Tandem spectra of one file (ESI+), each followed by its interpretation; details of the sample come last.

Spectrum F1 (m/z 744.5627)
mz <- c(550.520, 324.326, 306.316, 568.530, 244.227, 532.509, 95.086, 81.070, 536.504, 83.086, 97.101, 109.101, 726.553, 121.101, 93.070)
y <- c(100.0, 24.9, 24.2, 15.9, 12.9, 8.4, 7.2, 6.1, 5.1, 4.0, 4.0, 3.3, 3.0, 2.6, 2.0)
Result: Likely formula C41H77NO10 ([M+H]+, ion C41H78NO10+). Class: Sphingolipids. (p = 0.94). Retention 9.5 min.
Assigned peaks: 81.070: C6H9+; 83.086: C6H11+; 95.086: C7H11+; 244.227: C14H30NO2+; 306.316: C21H40N+; 324.326: C21H42NO+; 532.509: C35H66NO2+; 536.504: C34H66NO3+; 550.520: C35H68NO3+; 568.530: C35H70NO4+
Possible structures for C41H77NO10 [M+H]+ (probability): 0.30 CCCCCCCCCCCCC(O)C(=O)NC(COC1OC(C(=O)O)C(O)C(O)C1O)C(O)CCCCCCCCCC1CC1CCCCCC; 0.70 not listed

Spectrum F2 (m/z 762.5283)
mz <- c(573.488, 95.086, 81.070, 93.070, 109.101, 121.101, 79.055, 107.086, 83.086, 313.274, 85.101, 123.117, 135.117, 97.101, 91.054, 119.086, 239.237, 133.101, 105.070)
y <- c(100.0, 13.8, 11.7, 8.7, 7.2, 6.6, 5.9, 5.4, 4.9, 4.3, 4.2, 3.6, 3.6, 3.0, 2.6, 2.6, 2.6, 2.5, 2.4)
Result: phosphatidylglycerol (or its isomer BMP); PG 34:3; C40H73O10P; [M+NH4]+. Only the total of carbons and double bonds is known. Retention 9.5 min.
Assigned peaks: 79.055: C6H7+; 81.070: C6H9+; 83.086: C6H11+; 85.101: C6H13+; 93.070: C7H9+; 95.086: C7H11+; 107.086: C8H11+; 109.101: C8H13+; 121.101: C9H13+; 313.274: C19H37O3+; 573.488: C37H65O4+

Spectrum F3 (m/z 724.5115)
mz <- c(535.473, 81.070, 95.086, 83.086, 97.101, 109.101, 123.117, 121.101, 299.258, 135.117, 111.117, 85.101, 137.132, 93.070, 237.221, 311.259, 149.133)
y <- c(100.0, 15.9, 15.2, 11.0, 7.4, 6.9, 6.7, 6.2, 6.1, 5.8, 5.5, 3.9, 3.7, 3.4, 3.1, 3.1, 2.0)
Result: [M+NH4]+ of PG 31:1, C37H71O10P (rule-based lipid annotation). Only the total of carbons and double bonds is known. Retention 9.5 min.
Assigned peaks: 81.070: C6H9+; 83.086: C6H11+; 95.086: C7H11+; 97.101: C7H13+; 109.101: C8H13+; 111.117: C8H15+; 121.101: C9H13+; 123.117: C9H15+; 135.117: C10H15+; 299.258: C18H35O3+; 535.473: C34H63O4+

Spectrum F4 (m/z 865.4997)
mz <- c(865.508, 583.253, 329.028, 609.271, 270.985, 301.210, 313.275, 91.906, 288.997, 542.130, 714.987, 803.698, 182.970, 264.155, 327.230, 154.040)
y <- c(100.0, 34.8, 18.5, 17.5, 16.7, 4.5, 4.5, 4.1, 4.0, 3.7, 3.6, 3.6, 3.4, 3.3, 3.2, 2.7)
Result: Not annotated. Retention 9.5 min.

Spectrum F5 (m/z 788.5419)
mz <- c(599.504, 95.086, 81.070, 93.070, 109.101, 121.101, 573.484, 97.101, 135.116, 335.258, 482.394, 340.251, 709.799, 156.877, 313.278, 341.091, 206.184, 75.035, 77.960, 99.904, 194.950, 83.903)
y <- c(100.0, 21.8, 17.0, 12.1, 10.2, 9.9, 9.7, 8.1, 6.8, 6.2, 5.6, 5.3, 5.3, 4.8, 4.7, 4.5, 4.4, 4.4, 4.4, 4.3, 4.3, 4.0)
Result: [M+NH4]+ of PG 36:4, C42H75O10P (rule-based lipid annotation). Retention 9.6 min.
Assigned peaks: 81.070: C6H9+; 93.070: C7H9+; 95.086: C7H11+; 97.101: C7H13+; 109.101: C8H13+; 121.101: C9H13+; 135.116: C10H15+; 335.258: C21H35O3+; 599.504: C39H67O4+

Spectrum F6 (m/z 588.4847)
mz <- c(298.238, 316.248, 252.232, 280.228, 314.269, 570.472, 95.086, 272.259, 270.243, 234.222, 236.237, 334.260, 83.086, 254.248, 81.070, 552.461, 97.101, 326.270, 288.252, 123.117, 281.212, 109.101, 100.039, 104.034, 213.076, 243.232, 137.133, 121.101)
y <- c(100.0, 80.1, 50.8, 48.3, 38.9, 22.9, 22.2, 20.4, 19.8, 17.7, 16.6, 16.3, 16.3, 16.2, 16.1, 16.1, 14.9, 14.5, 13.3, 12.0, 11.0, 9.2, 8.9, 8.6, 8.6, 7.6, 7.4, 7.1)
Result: Likely formula C33H65NO7 ([M+H]+, ion C33H66NO7+). (p = 0.97). Retention 9.6 min.
Assigned peaks: 81.070: C6H9+; 83.086: C6H11+; 95.086: C7H11+; 97.101: C7H13+; 100.039: C4H6NO2+; 104.034: C3H6NO3+; 109.101: C8H13+; 121.101: C9H13+; 123.117: C9H15+; 137.133: C10H17+; 213.076: C10H13O5+; 234.222: C16H28N+; 236.237: C16H30N+; 243.232: C15H31O2+; 252.232: C16H30NO+; 254.248: C16H32NO+; 270.243: C16H32NO2+; 272.259: C16H34NO2+; 280.228: C17H30NO2+; 281.212: C17H29O3+; 298.238: C17H32NO3+; 314.269: C18H36NO3+; 316.248: C17H34NO4+; 326.270: C19H36NO3+; 334.260: C17H36NO5+; 552.461: C33H62NO5+ (loss of 2 H2O); 570.472: C33H64NO6+ (loss of H2O)

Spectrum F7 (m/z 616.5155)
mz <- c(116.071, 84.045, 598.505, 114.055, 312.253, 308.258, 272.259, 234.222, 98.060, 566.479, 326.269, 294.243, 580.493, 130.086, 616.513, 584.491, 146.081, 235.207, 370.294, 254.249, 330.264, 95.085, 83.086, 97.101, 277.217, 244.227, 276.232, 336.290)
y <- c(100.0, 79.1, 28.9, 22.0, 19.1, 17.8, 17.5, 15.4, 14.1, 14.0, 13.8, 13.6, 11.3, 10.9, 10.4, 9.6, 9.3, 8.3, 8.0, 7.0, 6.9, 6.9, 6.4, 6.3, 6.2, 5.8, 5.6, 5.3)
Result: Likely formula C35H69NO7 ([M+H]+, ion C35H70NO7+). (p = 0.85). Retention 9.7 min.
Assigned peaks: 83.086: C6H11+; 84.045: C4H6NO+; 95.085: C7H11+; 97.101: C7H13+; 98.060: C5H8NO+; 114.055: C5H8NO2+; 116.071: C5H10NO2+; 130.086: C6H12NO2+; 146.081: C6H12NO3+; 234.222: C16H28N+; 235.207: C16H27O+; 244.227: C14H30NO2+; 254.249: C16H32NO+; 272.259: C16H34NO2+; 276.232: C18H30NO+; 277.217: C18H29O2+; 294.243: C18H32NO2+; 308.258: C19H34NO2+; 312.253: C18H34NO3+; 326.269: C19H36NO3+; 330.264: C18H36NO4+; 336.290: C21H38NO2+; 370.294: C21H40NO4+; 566.479: C34H64NO5+ (loss of CH6O2); 580.493: C35H66NO5+ (loss of 2 H2O); 584.491: C34H66NO6+ (loss of CH4O); 598.505: C35H68NO6+ (loss of H2O); 616.513: precursor

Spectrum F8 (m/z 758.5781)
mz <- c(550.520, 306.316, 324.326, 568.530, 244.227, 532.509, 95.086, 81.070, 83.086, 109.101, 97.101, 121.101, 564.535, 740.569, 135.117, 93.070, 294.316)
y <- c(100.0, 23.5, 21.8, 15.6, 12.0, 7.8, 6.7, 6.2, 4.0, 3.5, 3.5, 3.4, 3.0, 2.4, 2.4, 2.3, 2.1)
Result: C42H80NO10+ fits the precursor and fragments; [M+H]+ of C42H79NO10. Structure not assigned. Retention 9.7 min.
Assigned peaks: 81.070: C6H9+; 83.086: C6H11+; 95.086: C7H11+; 244.227: C14H30NO2+; 306.316: C21H40N+; 324.326: C21H42NO+; 532.509: C35H66NO2+; 550.520: C35H68NO3+; 568.530: C35H70NO4+

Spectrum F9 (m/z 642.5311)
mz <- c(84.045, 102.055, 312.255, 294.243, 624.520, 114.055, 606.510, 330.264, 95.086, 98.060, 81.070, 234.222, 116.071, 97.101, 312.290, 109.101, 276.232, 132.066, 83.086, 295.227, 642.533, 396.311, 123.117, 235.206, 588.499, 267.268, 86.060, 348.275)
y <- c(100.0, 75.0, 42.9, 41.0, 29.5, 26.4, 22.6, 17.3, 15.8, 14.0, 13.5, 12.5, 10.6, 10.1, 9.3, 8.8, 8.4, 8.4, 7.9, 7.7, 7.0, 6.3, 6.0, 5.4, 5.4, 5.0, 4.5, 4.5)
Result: The ion is C37H72NO7+. (p = 0.98). Retention 9.8 min.
Assigned peaks: 81.070: C6H9+; 83.086: C6H11+; 84.045: C4H6NO+; 86.060: C4H8NO+; 95.086: C7H11+; 97.101: C7H13+; 98.060: C5H8NO+; 102.055: C4H8NO2+; 109.101: C8H13+; 114.055: C5H8NO2+; 116.071: C5H10NO2+; 123.117: C9H15+; 132.066: C5H10NO3+; 234.222: C16H28N+; 235.206: C16H27O+; 267.268: C18H35O+; 276.232: C18H30NO+; 294.243: C18H32NO2+; 295.227: C18H31O3+; 312.255: C18H34NO3+; 312.290: C19H38NO2+; 330.264: C18H36NO4+; 348.275: C18H38NO5+; 396.311: C23H42NO4+; 588.499: C37H66NO4+ (loss of 3 H2O); 606.510: C37H68NO5+ (loss of 2 H2O); 624.520: C37H70NO6+ (loss of H2O); 642.533: precursor

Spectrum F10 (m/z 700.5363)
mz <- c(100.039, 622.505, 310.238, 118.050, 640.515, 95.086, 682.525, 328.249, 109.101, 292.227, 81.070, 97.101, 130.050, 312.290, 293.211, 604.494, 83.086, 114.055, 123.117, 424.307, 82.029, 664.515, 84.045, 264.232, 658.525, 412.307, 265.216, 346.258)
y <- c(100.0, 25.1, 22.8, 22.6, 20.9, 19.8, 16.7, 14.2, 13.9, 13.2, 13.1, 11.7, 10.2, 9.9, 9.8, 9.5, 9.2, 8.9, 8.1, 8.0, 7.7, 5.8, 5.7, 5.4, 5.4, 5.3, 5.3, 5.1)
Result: Likely formula C39H73NO9 ([M+H]+, ion C39H74NO9+). (p = 0.76). Retention 9.8 min.
Assigned peaks: 81.070: C6H9+; 82.029: C4H4NO+; 83.086: C6H11+; 84.045: C4H6NO+; 95.086: C7H11+; 97.101: C7H13+; 100.039: C4H6NO2+; 109.101: C8H13+; 114.055: C5H8NO2+; 118.050: C4H8NO3+; 123.117: C9H15+; 130.050: C5H8NO3+; 264.232: C17H30NO+; 265.216: C17H29O2+; 292.227: C18H30NO2+; 293.211: C18H29O3+; 310.238: C18H32NO3+; 312.290: C19H38NO2+; 328.249: C18H34NO4+; 346.258: C18H36NO5+; 412.307: C23H42NO5+; 424.307: C24H42NO5+; 604.494: C37H66NO5+ (loss of C2H8O4); 622.505: C37H68NO6+ (loss of C2H6O3); 640.515: C37H70NO7+ (loss of C2H4O2); 658.525: C37H72NO8+ (loss of C2H2O); 664.515: C39H70NO7+ (loss of 2 H2O); 682.525: C39H72NO8+ (loss of H2O)

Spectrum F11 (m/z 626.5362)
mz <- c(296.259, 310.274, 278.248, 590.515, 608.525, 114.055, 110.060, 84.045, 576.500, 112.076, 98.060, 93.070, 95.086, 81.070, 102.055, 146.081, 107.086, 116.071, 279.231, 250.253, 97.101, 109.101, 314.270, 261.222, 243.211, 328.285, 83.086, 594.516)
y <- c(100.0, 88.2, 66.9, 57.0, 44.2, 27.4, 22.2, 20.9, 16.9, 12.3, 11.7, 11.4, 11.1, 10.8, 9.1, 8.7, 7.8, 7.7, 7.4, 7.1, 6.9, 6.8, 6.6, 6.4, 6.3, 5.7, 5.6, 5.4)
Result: The ion is C37H72NO6+. (p = 0.98). Retention 9.9 min.
Assigned peaks: 81.070: C6H9+; 83.086: C6H11+; 84.045: C4H6NO+; 93.070: C7H9+; 95.086: C7H11+; 97.101: C7H13+; 98.060: C5H8NO+; 102.055: C4H8NO2+; 107.086: C8H11+; 109.101: C8H13+; 110.060: C6H8NO+; 112.076: C6H10NO+; 114.055: C5H8NO2+; 116.071: C5H10NO2+; 146.081: C6H12NO3+; 243.211: C18H27+; 250.253: C17H32N+; 261.222: C18H29O+; 278.248: C18H32NO+; 296.259: C18H34NO2+; 310.274: C19H36NO2+; 314.270: C18H36NO3+; 328.285: C19H38NO3+; 576.500: C36H66NO4+ (loss of CH6O2); 590.515: C37H68NO4+ (loss of 2 H2O); 608.525: C37H70NO5+ (loss of H2O)

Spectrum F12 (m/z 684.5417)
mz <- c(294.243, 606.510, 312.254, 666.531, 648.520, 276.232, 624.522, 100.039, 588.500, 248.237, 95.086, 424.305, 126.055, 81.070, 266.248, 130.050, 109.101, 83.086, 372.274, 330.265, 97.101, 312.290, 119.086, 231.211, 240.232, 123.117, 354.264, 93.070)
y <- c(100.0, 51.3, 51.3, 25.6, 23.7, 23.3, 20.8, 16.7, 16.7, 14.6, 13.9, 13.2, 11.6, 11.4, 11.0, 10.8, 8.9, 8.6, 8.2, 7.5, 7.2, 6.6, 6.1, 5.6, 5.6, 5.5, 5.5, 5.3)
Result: Likely formula C39H73NO8 ([M+H]+, ion C39H74NO8+). (p = 0.85). Retention 9.9 min.
Assigned peaks: 81.070: C6H9+; 83.086: C6H11+; 93.070: C7H9+; 95.086: C7H11+; 97.101: C7H13+; 100.039: C4H6NO2+; 109.101: C8H13+; 119.086: C9H11+; 123.117: C9H15+; 126.055: C6H8NO2+; 130.050: C5H8NO3+; 231.211: C17H27+; 240.232: C15H30NO+; 248.237: C17H30N+; 266.248: C17H32NO+; 276.232: C18H30NO+; 294.243: C18H32NO2+; 312.254: C18H34NO3+; 312.290: C19H38NO2+; 330.265: C18H36NO4+; 354.264: C20H36NO4+; 372.274: C20H38NO5+; 424.305: C24H42NO5+; 588.500: C37H66NO4+ (loss of C2H8O4); 606.510: C37H68NO5+ (loss of C2H6O3); 624.522: C37H70NO6+ (loss of C2H4O2); 648.520: C39H70NO6+ (loss of 2 H2O); 666.531: C39H72NO7+ (loss of H2O)

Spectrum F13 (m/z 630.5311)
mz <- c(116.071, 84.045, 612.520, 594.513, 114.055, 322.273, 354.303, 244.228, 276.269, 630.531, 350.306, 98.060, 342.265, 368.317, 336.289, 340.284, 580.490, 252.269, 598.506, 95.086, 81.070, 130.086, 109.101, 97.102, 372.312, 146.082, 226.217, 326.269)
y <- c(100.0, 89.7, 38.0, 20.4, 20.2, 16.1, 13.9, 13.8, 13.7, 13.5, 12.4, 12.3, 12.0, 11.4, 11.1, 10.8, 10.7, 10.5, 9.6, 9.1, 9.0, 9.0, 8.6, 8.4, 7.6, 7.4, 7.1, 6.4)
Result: The ion is C36H72NO7+. (p = 0.96). Retention 9.9 min.
Assigned peaks: 81.070: C6H9+; 84.045: C4H6NO+; 95.086: C7H11+; 97.102: C7H13+; 98.060: C5H8NO+; 109.101: C8H13+; 114.055: C5H8NO2+; 116.071: C5H10NO2+; 130.086: C6H12NO2+; 146.082: C6H12NO3+; 226.217: C14H28NO+; 244.228: C14H30NO2+; 252.269: C17H34N+; 276.269: C19H34N+; 322.273: C20H36NO2+; 326.269: C19H36NO3+; 340.284: C20H38NO3+; 342.265: C19H36NO4+; 368.317: C22H42NO3+; 372.312: C21H42NO4+; 594.513: C36H68NO5+ (loss of 2 H2O); 598.506: C35H68NO6+ (loss of CH4O); 612.520: C36H70NO6+ (loss of H2O); 630.531: precursor

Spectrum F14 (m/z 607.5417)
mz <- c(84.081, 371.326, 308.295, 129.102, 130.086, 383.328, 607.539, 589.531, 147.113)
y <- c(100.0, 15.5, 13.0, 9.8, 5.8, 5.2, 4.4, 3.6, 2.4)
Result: Ion formula probably C37H71N2O4+. (p = 0.89). Retention 10.0 min.
Assigned peaks: 84.081: C5H10N+; 129.102: C6H13N2O+; 130.086: C6H12NO2+; 308.295: C20H38NO+; 371.326: C21H43N2O3+; 383.328: C22H43N2O3+; 607.539: precursor

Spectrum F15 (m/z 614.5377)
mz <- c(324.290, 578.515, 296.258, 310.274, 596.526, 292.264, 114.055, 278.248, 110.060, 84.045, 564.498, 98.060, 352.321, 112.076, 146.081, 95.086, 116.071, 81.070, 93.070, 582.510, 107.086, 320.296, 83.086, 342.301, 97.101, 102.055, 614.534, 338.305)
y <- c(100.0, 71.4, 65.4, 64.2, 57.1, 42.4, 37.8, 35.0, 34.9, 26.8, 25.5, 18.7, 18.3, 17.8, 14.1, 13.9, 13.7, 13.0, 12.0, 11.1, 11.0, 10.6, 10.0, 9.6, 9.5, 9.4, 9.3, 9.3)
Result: The ion is C36H72NO6+. (p = 0.98). Retention 10.0 min.
Assigned peaks: 81.070: C6H9+; 83.086: C6H11+; 84.045: C4H6NO+; 93.070: C7H9+; 95.086: C7H11+; 97.101: C7H13+; 98.060: C5H8NO+; 102.055: C4H8NO2+; 107.086: C8H11+; 110.060: C6H8NO+; 112.076: C6H10NO+; 114.055: C5H8NO2+; 116.071: C5H10NO2+; 146.081: C6H12NO3+; 278.248: C18H32NO+; 292.264: C19H34NO+; 296.258: C18H34NO2+; 310.274: C19H36NO2+; 320.296: C21H38NO+; 324.290: C20H38NO2+; 338.305: C21H40NO2+; 342.301: C20H40NO3+; 352.321: C22H42NO2+; 564.498: C35H66NO4+ (loss of CH6O2); 578.515: C36H68NO4+ (loss of 2 H2O); 582.510: C35H68NO5+ (loss of CH4O); 596.526: C36H70NO5+ (loss of H2O); 614.534: precursor

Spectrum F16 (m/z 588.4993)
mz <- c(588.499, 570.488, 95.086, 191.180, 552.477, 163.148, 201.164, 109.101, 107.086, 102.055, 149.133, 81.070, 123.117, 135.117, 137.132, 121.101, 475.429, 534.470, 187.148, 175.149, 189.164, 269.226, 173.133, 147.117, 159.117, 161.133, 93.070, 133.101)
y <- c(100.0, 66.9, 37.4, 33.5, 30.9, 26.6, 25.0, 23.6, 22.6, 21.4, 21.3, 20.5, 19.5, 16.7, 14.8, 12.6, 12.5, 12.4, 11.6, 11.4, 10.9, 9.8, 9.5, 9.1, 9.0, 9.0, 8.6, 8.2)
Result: Likely formula C37H65NO4 ([M+H]+, ion C37H66NO4+). Class: Prenol lipids. (p = 0.88). Retention 10.1 min.
Assigned peaks: 81.070: C6H9+; 93.070: C7H9+; 95.086: C7H11+; 102.055: C4H8NO2+; 107.086: C8H11+; 109.101: C8H13+; 121.101: C9H13+; 123.117: C9H15+; 133.101: C10H13+; 135.117: C10H15+; 137.132: C10H17+; 147.117: C11H15+; 149.133: C11H17+; 159.117: C12H15+; 161.133: C12H17+; 163.148: C12H19+; 173.133: C13H17+; 175.149: C13H19+; 187.148: C14H19+; 189.164: C14H21+; 191.180: C14H23+; 201.164: C15H21+; 269.226: C20H29+; 475.429: C35H55+; 534.470: C37H60NO+ (loss of 3 H2O); 552.477: C37H62NO2+ (loss of 2 H2O); 570.488: C37H64NO3+ (loss of H2O); 588.499: precursor
Possible structures for C37H65NO4 [M+H]+ (probability): 0.15 CC(=O)NCC(O)C(O)C(O)CCC(C)C1CCC2(C)C1CCC1(C)C2CCC2C3(C)CCCC(C)(C)C3CCC21C (in silico); 0.07 CC(=O)OC(CN)C(O)C(O)CCC(C)C1CCC2(C)C1CCC1(C)C2CCC2C3(C)CCCC(C)(C)C3CCC21C; 0.78 not listed

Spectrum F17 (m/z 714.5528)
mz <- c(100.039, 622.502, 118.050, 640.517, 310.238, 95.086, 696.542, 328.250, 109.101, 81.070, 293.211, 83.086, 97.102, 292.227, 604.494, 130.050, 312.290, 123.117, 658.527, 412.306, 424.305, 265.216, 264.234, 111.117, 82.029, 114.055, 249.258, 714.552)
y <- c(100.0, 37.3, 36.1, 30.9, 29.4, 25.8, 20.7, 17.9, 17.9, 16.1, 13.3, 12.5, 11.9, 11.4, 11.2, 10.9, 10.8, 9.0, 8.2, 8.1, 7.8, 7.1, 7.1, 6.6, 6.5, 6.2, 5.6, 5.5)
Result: Ion formula probably C40H76NO9+. (p = 0.83). Retention 10.1 min.
Assigned peaks: 81.070: C6H9+; 83.086: C6H11+; 95.086: C7H11+; 97.102: C7H13+; 109.101: C8H13+; 111.117: C8H15+; 123.117: C9H15+; 249.258: C18H33+; 265.216: C17H29O2+; 292.227: C18H30NO2+; 293.211: C18H29O3+; 310.238: C18H32NO3+; 312.290: C19H38NO2+; 328.250: C18H34NO4+; 412.306: C23H42NO5+; 424.305: C24H42NO5+; 604.494: C37H66NO5+; 640.517: C37H70NO7+ (loss of C3H6O2); 658.527: C37H72NO8+ (loss of C3H4O); 696.542: C40H74NO8+ (loss of H2O); 714.552: precursor

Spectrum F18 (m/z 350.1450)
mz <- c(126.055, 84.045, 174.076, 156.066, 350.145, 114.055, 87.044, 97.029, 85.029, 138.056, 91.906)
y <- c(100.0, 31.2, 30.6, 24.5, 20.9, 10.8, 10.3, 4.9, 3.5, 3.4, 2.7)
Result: Ion formula probably C14H24NO9+. (p = 0.79). Retention 10.1 min.
Assigned peaks: 84.045: C4H6NO+; 87.044: C4H7O2+; 97.029: C5H5O2+; 114.055: C5H8NO2+; 126.055: C6H8NO2+; 156.066: C7H10NO3+; 174.076: C7H12NO4+; 350.145: precursor

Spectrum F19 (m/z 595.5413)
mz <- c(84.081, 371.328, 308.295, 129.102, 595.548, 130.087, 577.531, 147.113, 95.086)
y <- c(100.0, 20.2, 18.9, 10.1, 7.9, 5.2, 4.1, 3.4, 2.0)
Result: Likely formula C36H70N2O4 ([M+H]+, ion C36H71N2O4+). Class: Carboxylic acids and derivatives. (p = 1.00). Retention 10.2 min.
Assigned peaks: 84.081: C5H10N+; 129.102: C6H13N2O+; 130.087: C6H12NO2+; 308.295: C20H38NO+; 371.328: C21H43N2O3+; 577.531: C36H69N2O3+ (loss of H2O); 595.548: precursor
Possible structures for C36H70N2O4 [M+H]+ (probability): 0.13 CCCCCCCCCCCCCCC(=O)NCCCCC(NC(=O)CCCCCCCCCCCCCC)C(=O)O (in silico); 0.07 2-(hexadecanoylamino)-6-(tetradecanoylamino)hexanoic acid, CCCCCCCCCCCCCCCC(=O)NC(CCCCNC(=O)CCCCCCCCCCCCC)C(=O)O; 0.03 6-(dodecanoylamino)-2-(octadecanoylamino)hexanoic acid, CCCCCCCCCCCCCCCCCC(=O)NC(CCCCNC(=O)CCCCCCCCCCC)C(=O)O; 0.77 not listed

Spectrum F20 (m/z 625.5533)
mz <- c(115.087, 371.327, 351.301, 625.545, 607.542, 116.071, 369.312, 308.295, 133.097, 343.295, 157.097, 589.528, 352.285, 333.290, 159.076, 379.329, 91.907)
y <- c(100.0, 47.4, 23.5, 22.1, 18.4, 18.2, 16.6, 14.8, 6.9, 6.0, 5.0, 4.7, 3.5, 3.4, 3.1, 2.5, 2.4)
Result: Likely formula C37H72N2O5 ([M+H]+, ion C37H73N2O5+). Class: Carboxylic acids and derivatives. (p = 0.95). Retention 10.2 min.
Assigned peaks: 115.087: C5H11N2O+; 116.071: C5H10NO2+; 133.097: C5H13N2O2+; 157.097: C7H13N2O2+; 308.295: C20H38NO+; 343.295: C19H39N2O3+; 351.301: C21H39N2O2+; 369.312: C21H41N2O3+; 371.327: C21H43N2O3+; 607.542: C37H71N2O4+ (loss of H2O); 625.545: precursor
Possible structures for C37H72N2O5 [M+H]+ (probability): 0.50 CCCCCCCCCCCCCCCC(=O)OC(CCCCCCCCCCCCC)CC(=O)NC(CCCN)C(=O)O; 0.15 CCCCCCCCCCCCCCCC(=O)OC(CCCCCCCC)CCCCCCC(=O)NC(CCCN)C(=O)O; 0.35 not listed

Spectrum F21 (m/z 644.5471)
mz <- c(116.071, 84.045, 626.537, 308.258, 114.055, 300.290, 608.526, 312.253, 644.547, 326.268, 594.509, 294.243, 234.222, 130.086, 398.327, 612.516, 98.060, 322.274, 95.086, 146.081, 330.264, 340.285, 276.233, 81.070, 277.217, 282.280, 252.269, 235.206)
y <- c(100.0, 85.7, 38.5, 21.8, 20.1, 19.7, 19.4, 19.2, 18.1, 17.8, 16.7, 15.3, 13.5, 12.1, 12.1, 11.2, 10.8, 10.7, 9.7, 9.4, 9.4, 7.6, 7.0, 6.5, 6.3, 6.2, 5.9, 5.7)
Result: Likely formula C37H73NO7 ([M+H]+, ion C37H74NO7+). (p = 0.97). Retention 10.2 min.
Assigned peaks: 81.070: C6H9+; 84.045: C4H6NO+; 95.086: C7H11+; 98.060: C5H8NO+; 114.055: C5H8NO2+; 116.071: C5H10NO2+; 130.086: C6H12NO2+; 146.081: C6H12NO3+; 234.222: C16H28N+; 235.206: C16H27O+; 252.269: C17H34N+; 276.233: C18H30NO+; 277.217: C18H29O2+; 282.280: C18H36NO+; 294.243: C18H32NO2+; 300.290: C18H38NO2+; 308.258: C19H34NO2+; 312.253: C18H34NO3+; 322.274: C20H36NO2+; 330.264: C18H36NO4+; 340.285: C20H38NO3+; 398.327: C23H44NO4+; 594.509: C36H68NO5+ (loss of CH6O2); 608.526: C37H70NO5+ (loss of 2 H2O); 626.537: C37H72NO6+ (loss of H2O); 644.547: precursor

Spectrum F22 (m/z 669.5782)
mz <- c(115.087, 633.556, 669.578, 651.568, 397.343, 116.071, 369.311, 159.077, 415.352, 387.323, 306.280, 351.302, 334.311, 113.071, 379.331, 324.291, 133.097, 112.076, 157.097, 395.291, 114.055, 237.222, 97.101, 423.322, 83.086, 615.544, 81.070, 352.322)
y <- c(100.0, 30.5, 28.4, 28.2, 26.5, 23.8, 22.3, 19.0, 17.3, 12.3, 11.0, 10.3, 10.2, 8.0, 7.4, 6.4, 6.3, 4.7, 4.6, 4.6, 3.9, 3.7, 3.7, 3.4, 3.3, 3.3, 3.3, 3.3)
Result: Likely formula C39H76N2O6 ([M+H]+, ion C39H77N2O6+). (p = 1.00). Retention 10.2 min.
Assigned peaks: 112.076: C6H10NO+; 113.071: C5H9N2O+; 115.087: C5H11N2O+; 116.071: C5H10NO2+; 133.097: C5H13N2O2+; 157.097: C7H13N2O2+; 159.077: C6H11N2O3+; 306.280: C20H36NO+; 324.291: C20H38NO2+; 334.311: C22H40NO+; 351.302: C21H39N2O2+; 369.311: C21H41N2O3+; 379.331: C23H43N2O2+; 387.323: C21H43N2O4+; 397.343: C23H45N2O3+; 415.352: C23H47N2O4+; 633.556: C39H73N2O4+ (loss of 2 H2O); 651.568: C39H75N2O5+ (loss of H2O); 669.578: precursor

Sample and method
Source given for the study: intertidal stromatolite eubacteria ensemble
Instrument: Q Exactive
Preparation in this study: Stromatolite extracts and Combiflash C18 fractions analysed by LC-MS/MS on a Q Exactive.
Setting: intertidal pool
Study: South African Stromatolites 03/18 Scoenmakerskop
